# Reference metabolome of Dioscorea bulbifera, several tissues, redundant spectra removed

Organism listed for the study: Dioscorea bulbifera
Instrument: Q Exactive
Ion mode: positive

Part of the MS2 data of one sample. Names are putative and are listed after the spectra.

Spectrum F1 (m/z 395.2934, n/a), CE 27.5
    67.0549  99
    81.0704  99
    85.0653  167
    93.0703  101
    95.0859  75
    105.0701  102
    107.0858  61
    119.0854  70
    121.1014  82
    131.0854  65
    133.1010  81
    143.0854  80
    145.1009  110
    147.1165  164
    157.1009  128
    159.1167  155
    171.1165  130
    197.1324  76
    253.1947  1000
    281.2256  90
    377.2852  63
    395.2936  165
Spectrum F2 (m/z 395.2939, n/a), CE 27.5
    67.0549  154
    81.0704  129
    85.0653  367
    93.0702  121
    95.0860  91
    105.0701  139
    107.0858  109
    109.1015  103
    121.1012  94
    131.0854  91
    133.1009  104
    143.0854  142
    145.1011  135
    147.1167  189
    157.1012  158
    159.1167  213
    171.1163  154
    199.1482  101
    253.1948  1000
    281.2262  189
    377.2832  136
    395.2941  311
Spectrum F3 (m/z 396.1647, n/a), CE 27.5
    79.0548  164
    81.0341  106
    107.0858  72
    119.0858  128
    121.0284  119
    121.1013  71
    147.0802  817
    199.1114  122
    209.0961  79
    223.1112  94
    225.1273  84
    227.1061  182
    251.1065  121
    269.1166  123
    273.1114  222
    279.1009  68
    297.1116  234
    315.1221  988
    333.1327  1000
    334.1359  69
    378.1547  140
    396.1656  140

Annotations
F1 (395.2934): The ion is C27H39O2+. Class: Steroids and steroid derivatives.
Peaks: 395.2936 C27H39O2+ precursor | 377.2852 C27H37O+ loss of H2O | 281.2256 C21H29+ | 253.1947 C19H25+ | 197.1324 C15H17+ | 171.1165 C13H15+ | 159.1167 C12H15+ | 157.1009 C12H13+ | 147.1165 C11H15+ | 145.1009 C11H13+ | 143.0854 C11H11+ | 133.1010 C10H13+ | 131.0854 C10H11+ | 121.1014 C9H13+ | 119.0854 C9H11+ | 107.0858 C8H11+ | 105.0701 C8H9+ | 95.0859 C7H11+ | 93.0703 C7H9+ | 85.0653 C5H9O+ | 81.0704 C6H9+ | 67.0549 C5H7+
F2 (395.2939): The ion is C27H39O2+. Class: Steroids and steroid derivatives.
Peaks: 395.2941 C27H39O2+ precursor | 377.2832 C27H37O+ loss of H2O | 281.2262 C21H29+ | 253.1948 C19H25+ | 199.1482 C15H19+ | 171.1163 C13H15+ | 159.1167 C12H15+ | 157.1012 C12H13+ | 147.1167 C11H15+ | 145.1011 C11H13+ | 143.0854 C11H11+ | 133.1009 C10H13+ | 131.0854 C10H11+ | 121.1012 C9H13+ | 109.1015 C8H13+ | 107.0858 C8H11+ | 105.0701 C8H9+ | 95.0860 C7H11+ | 93.0702 C7H9+ | 85.0653 C5H9O+ | 81.0704 C6H9+ | 67.0549 C5H7+
F3 (396.1647): The ion is C19H26NO8+. Confidence 0.96.
Peaks: 396.1656 C19H26NO8+ precursor | 378.1547 C19H24NO7+ loss of H2O | 333.1327 C18H21O6+ loss of CH5NO2 | 315.1221 C18H19O5+ loss of CH7NO3 | 297.1116 C18H17O4+ loss of CH9NO4 | 279.1009 C18H15O3+ | 273.1114 C16H17O4+ | 269.1166 C17H17O3+ | 251.1065 C17H15O2+ | 227.1061 C15H15O2+ | 225.1273 C16H17O+ | 223.1112 C16H15O+ | 209.0961 C15H13O+ | 199.1114 C14H15O+ | 147.0802 C10H11O+ | 121.1013 C9H13+ | 121.0284 C7H5O2+ | 119.0858 C9H11+ | 107.0858 C8H11+ | 81.0341 C5H5O+ | 79.0548 C6H7+
